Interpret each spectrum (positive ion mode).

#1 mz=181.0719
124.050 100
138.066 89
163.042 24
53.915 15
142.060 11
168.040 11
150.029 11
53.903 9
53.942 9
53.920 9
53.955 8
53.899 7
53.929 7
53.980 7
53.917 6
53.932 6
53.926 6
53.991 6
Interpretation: Likely formula C7H8N4O2 ([M+H]+, ion C7H9N4O2+). (p = 0.98). RT 1.1 min.
Peaks:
  m/z 124.050 C5H6N3O+ (C2H3NO lost)
  m/z 138.066 C6H8N3O+ (HNCO lost)
  m/z 142.060 C5H8N3O2+ (C2HN lost)
  m/z 150.029 C6H4N3O2+ (CH5N lost)

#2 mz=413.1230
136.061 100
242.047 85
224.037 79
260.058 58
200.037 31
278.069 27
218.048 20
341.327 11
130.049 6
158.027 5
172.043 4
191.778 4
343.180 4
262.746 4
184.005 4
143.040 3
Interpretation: Likely formula C15H20N6O6S ([M+H]+, ion C15H21N6O6S+). Class: 5'-deoxyribonucleosides. (p = 0.98). RT 1.8 min.
Peaks:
  m/z 130.049 C5H8NO3+
  m/z 136.061 C5H6N5+
  m/z 158.027 C6H8NO2S+
  m/z 172.043 C7H10NO2S+
  m/z 200.037 C8H10NO3S+
  m/z 218.048 C8H12NO4S+
  m/z 224.037 C10H10NO3S+
  m/z 242.047 C10H12NO4S+
  m/z 260.058 C10H14NO5S+
  m/z 278.069 C10H16NO6S+
Chance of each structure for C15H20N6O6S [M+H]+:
  0.19 CC(=O)NC(CSCC1OC(n2cnc3c(N)ncnc32)C(O)C1O)C(=O)O (in silico)
  0.81 none of these

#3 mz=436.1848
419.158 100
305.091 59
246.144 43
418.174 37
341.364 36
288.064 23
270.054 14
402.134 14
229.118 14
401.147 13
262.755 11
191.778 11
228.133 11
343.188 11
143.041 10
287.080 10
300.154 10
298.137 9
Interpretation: Likely formula C16H29N5O7S ([M+H]+, ion C16H30N5O7S+). Class: Polypeptides. (p = 0.94). RT 2.0 min.
Peaks:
  m/z 228.133 C10H18N3O3+
  m/z 229.118 C10H17N2O4+
  m/z 246.144 C10H20N3O4+
  m/z 287.080 C10H15N4O4S+
  m/z 288.064 C10H14N3O5S+
  m/z 300.154 C13H22N3O5+
  m/z 305.091 C10H17N4O5S+
  m/z 401.147 C16H25N4O6S+ (H2O + NH3 lost)
  m/z 418.174 C16H28N5O6S+ (H2O lost)
  m/z 419.158 C16H27N4O7S+ (NH3 lost)
Chance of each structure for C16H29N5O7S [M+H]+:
  0.06 CC(C)CC(NC(=O)C(CC(N)=O)NC(=O)C(CO)NC(=O)C(N)CS)C(=O)O (in silico)
  0.04 CCC(C)C(NC(=O)C(CC(N)=O)NC(=O)C(CO)NC(=O)C(N)CS)C(=O)O (in silico)
  0.90 none of these

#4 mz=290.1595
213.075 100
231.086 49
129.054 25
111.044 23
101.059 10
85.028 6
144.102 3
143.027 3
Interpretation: The ion is C13H24NO6+. Class: Fatty Acyls. (p = 1.00). RT 2.3 min.
Peaks:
  m/z 85.028 C4H5O2+
  m/z 101.059 C5H9O2+
  m/z 111.044 C6H7O2+
  m/z 129.054 C6H9O3+
  m/z 213.075 C10H13O5+ (C3H11NO lost)
  m/z 231.086 C10H15O6+ (C3H9N lost)

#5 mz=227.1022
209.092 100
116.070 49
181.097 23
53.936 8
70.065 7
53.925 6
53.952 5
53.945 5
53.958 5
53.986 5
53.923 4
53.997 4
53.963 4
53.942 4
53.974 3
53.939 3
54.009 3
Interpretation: Likely formula C10H14N2O4 ([M+H]+, ion C10H15N2O4+). (p = 0.90). RT 2.3 min.
Peaks:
  m/z 53.997 C2NO+
  m/z 70.065 C4H8N+
  m/z 116.070 C5H10NO2+
  m/z 181.097 C9H13N2O2+ (CH2O2 lost)
  m/z 209.092 C10H13N2O3+ (H2O lost)

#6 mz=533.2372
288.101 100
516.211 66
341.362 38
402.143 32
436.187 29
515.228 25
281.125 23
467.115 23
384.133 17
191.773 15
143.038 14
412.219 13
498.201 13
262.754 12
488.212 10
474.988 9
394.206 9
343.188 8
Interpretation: Likely formula C21H36N6O8S ([M+H]+, ion C21H37N6O8S+). (p = 0.93). RT 2.4 min.
Peaks:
  m/z 281.125 C12H17N4O4+
  m/z 384.133 C15H22N5O5S+
  m/z 394.206 C18H28N5O5+
  m/z 402.143 C15H24N5O6S+
  m/z 412.219 C18H30N5O6+
  m/z 498.201 C21H32N5O7S+ (H2O + NH3 lost)
  m/z 515.228 C21H35N6O7S+ (H2O lost)
  m/z 516.211 C21H34N5O8S+ (NH3 lost)

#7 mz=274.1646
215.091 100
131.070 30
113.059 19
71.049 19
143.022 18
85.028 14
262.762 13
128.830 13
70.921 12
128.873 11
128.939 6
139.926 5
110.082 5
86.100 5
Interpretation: The ion is C13H24NO5+. Class: Fatty Acyls. (p = 0.95). RT 2.6 min.
Peaks:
  m/z 71.049 C4H7O+
  m/z 85.028 C4H5O2+
  m/z 113.059 C6H9O2+
  m/z 131.070 C6H11O3+
  m/z 215.091 C10H15O5+ (C3H9N lost)

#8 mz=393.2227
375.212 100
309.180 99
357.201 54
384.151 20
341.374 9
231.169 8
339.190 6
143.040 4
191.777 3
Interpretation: Likely formula C17H32N2O8 ([M+H]+, ion C17H33N2O8+). (p = 0.91). RT 4.1 min.
Peaks:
  m/z 231.169 C11H23N2O3+
  m/z 309.180 C16H25N2O4+ (CH8O4 lost)
  m/z 339.190 C17H27N2O5+ (3 H2O lost)
  m/z 357.201 C17H29N2O6+ (2 H2O lost)
  m/z 375.212 C17H31N2O7+ (H2O lost)

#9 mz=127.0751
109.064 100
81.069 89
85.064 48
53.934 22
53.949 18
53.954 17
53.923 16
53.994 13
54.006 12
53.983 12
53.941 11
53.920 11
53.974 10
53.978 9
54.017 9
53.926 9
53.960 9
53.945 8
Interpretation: Likely formula C7H10O2 ([M+H]+, ion C7H11O2+). (p = 0.98). RT 4.1 min.
Peaks:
  m/z 81.069 C6H9+ (CH2O2 lost)
  m/z 85.064 C5H9O+ (C2H2O lost)
  m/z 109.064 C7H9O+ (H2O lost)

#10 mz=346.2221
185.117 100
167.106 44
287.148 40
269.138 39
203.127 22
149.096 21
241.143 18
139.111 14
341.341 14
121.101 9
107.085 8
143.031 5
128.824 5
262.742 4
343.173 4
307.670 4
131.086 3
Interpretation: The ion is C17H32NO6+. (p = 1.00). RT 5.9 min.
Peaks:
  m/z 107.085 C8H11+
  m/z 121.101 C9H13+
  m/z 139.111 C9H15O+
  m/z 149.096 C10H13O+
  m/z 167.106 C10H15O2+
  m/z 185.117 C10H17O3+
  m/z 203.127 C10H19O4+
  m/z 241.143 C13H21O4+
  m/z 269.138 C14H21O5+ (C3H11NO lost)
  m/z 287.148 C14H23O6+ (C3H9N lost)

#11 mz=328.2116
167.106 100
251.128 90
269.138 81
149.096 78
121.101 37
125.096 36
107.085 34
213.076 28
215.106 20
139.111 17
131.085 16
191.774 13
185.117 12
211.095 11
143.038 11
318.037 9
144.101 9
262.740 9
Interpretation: The ion is C17H30NO5+. (p = 1.00). RT 6.3 min.
Peaks:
  m/z 107.085 C8H11+
  m/z 121.101 C9H13+
  m/z 125.096 C8H13O+
  m/z 131.085 C10H11+
  m/z 139.111 C9H15O+
  m/z 144.101 C7H14NO2+
  m/z 149.096 C10H13O+
  m/z 167.106 C10H15O2+
  m/z 185.117 C10H17O3+
  m/z 211.095 C11H15O4+
  m/z 213.076 C10H13O5+
  m/z 215.106 C14H15O2+
  m/z 251.128 C14H19O4+ (C3H11NO lost)
  m/z 269.138 C14H21O5+ (C3H9N lost)

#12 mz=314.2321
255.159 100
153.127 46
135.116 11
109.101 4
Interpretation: The ion is C17H32NO4+. (p = 1.00). RT 7.8 min.
Peaks:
  m/z 135.116 C10H15+
  m/z 153.127 C10H17O+
  m/z 255.159 C14H23O4+ (C3H9N lost)

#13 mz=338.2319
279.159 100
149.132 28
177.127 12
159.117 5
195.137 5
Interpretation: The ion is C19H32NO4+. Class: Fatty Acyls. (p = 1.00). RT 7.9 min.
Peaks:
  m/z 149.132 C11H17+
  m/z 159.117 C12H15+
  m/z 177.127 C12H17O+
  m/z 195.137 C12H19O2+
  m/z 279.159 C16H23O4+ (C3H9N lost)

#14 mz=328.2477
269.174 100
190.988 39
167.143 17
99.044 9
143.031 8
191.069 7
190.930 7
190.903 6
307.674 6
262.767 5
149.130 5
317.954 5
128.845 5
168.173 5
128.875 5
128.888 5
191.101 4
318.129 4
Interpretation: The ion is C18H34NO4+. (p = 0.94). RT 8.8 min.
Peaks:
  m/z 99.044 C5H7O2+
  m/z 167.143 C11H19O+
  m/z 269.174 C15H25O4+ (C3H9N lost)

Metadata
Sample origin: Homo sapiens
Acquired on: LTQ Orbitrap
Study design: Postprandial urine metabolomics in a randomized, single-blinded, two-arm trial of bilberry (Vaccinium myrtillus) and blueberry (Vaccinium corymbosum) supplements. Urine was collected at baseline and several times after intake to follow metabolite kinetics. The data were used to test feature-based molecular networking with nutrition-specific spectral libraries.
This injection: method: positive ionization, DDA, LTQ Orbitrap; material: urine; treatment: blueberry (Vaccinium corymbosum) supplement; time: 0 min
Data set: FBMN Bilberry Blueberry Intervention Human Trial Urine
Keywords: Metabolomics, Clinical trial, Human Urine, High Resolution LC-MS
